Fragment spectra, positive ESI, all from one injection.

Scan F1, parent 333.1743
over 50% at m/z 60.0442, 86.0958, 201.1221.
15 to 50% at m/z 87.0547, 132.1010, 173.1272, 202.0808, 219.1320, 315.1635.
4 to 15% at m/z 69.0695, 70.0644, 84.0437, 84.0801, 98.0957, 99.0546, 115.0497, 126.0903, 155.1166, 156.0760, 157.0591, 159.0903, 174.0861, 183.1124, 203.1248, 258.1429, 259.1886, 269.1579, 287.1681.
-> Likely formula C13H24N4O6 ([M+H]+, ion C13H25N4O6+). Likely class: Polypeptides. It comes off at 2.4 min.
Structure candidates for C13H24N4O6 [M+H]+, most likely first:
- CCC(C)C(NC(=O)C(CO)NC(=O)CNC(=O)CN)C(=O)O (in silico): 12%
- not listed: 88%

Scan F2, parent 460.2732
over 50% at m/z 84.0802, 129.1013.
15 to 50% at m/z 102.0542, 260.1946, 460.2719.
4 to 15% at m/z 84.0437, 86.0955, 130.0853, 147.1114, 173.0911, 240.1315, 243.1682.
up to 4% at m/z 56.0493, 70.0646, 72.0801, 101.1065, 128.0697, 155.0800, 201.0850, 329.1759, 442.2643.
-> Likely formula C20H37N5O7 ([M+H]+, ion C20H38N5O7+). It comes off at 2.4 min.
Structure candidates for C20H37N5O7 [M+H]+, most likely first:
- CC(C)CC(NC(=O)C(CCCCN)NC(=O)C(CCC(=O)O)NC(=O)C(C)N)C(=O)O (in silico): 13%
- CCC(C)C(NC(=O)C(CCCCN)NC(=O)C(CCC(=O)O)NC(=O)C(C)N)C(=O)O (in silico): 3%
- not listed: 84%

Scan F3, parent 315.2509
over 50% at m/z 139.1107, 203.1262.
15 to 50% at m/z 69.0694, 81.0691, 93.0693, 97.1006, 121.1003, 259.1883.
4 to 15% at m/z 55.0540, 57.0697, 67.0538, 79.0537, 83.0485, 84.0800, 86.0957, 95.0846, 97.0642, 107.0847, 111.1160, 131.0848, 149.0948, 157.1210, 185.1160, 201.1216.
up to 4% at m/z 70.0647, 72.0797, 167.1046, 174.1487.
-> Fragments: 259.1883 C14H27O4+, 203.1262 C10H19O4+, 139.1107 C9H15O+, 121.1003 C9H13+. Level 2: Dibutyl sebacate | C18H34O4 | [M+H]+ | CCCCOC(=O)CCCCCCCCC(=O)OCCCC. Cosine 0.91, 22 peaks. It comes off at 2.5 min.

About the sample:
Source: Homo sapiens
Instrument: Q Exactive
Clinical group: cystic fibrosis
Treatment: before Trikafta
Data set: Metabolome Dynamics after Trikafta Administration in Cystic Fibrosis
Tags: Cystic fibrosis, TRIKAFTA
Accession: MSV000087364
